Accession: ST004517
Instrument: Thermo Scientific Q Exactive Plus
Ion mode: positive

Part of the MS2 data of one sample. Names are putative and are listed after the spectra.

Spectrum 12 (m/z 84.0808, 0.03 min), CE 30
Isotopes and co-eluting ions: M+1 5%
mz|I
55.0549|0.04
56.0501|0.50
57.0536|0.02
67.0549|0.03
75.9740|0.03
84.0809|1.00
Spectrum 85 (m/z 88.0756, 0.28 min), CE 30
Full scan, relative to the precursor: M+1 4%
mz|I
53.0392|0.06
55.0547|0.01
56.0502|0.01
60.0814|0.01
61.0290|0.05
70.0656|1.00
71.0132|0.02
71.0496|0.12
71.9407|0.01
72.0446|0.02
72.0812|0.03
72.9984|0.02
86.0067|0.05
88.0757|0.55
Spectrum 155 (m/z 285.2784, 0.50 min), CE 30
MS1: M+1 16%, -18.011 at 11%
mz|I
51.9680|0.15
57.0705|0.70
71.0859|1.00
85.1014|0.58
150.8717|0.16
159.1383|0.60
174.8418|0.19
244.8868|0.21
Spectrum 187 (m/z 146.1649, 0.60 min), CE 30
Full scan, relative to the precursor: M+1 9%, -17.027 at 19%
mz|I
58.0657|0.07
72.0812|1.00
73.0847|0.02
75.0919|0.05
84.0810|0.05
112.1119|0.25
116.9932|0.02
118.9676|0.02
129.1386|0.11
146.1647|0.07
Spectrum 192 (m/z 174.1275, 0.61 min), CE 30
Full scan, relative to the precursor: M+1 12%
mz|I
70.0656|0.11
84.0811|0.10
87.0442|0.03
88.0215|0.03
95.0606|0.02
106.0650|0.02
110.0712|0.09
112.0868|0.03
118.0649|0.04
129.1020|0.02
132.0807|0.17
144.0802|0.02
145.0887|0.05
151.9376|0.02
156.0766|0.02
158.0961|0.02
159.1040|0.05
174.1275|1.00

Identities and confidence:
12 (84.0808): Composition C5H10N+; not identified further.
Peaks:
84.0809: C5H10N+ precursor
67.0549: C5H7+ (loss of NH3)
56.0501: C3H6N+ (loss of C2H4)
55.0549: C4H7+ (loss of CH3N)
85 (88.0756): Likely formula C4H9NO ([M+H]+, ion C4H10NO+).
Peaks:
88.0757: C4H10NO+ precursor
71.0496: C4H7O+ (loss of NH3)
70.0656: C4H8N+ (loss of H2O)
53.0392: C4H5+ (loss of H2O + NH3)
Possible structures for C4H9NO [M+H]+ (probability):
3-iminobutan-2-ol, CC(=N)C(C)O, p=13%
4-iminobutan-2-ol, CC(O)CC=N, p=8%
4-iminobutan-1-ol, N=CCCCO, p=5%
something else, p=74%
155 (285.2784): Composition C18H37O2+; not identified further.
Peaks:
159.1383: C9H19O2+
85.1014: C6H13+
71.0859: C5H11+
57.0705: C4H9+
Possible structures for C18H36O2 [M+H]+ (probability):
7-Methyloctyl 7-methyloctanoate, CC(C)CCCCCCOC(=O)CCCCCC(C)C, p=7%
nonyl 7-methyloctanoate, CCCCCCCCCOC(=O)CCCCCC(C)C, p=4%
something else, p=89%
187 (146.1649): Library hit: spermidine; C7H19N3; [M+H]+; NCCCCNCCCN.
Peaks:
146.1647: C7H20N3+ precursor
129.1386: C7H17N2+ (loss of NH3)
75.0919: C3H11N2+ (loss of C4H9N)
72.0812: C4H10N+ (piece *CCCCN)
58.0657: C3H8N+ (loss of C4H12N2)
192 (174.1275): Composition C12H16N+; not identified further.
Peaks:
174.1275: C12H16N+ precursor
159.1040: C11H13N+•
158.0961: C11H12N+ (loss of CH4)
145.0887: C10H11N+•
144.0802: C10H10N+ (loss of C2H6)
132.0807: C9H10N+ (loss of C3H6)
118.0649: C8H8N+ (loss of C4H8)
106.0650: C7H8N+ (loss of C5H8)
84.0811: C5H10N+ (loss of C7H6)
70.0656: C4H8N+
Possible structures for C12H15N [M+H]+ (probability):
2,2,4-Trimethyl-1,2-dihydroquinoline, CC1=CC(C)(C)Nc2ccccc21, p=43%
2,2,3-trimethyl-1H-quinoline, CC1=Cc2ccccc2NC1(C)C, p=4%
something else, p=53%
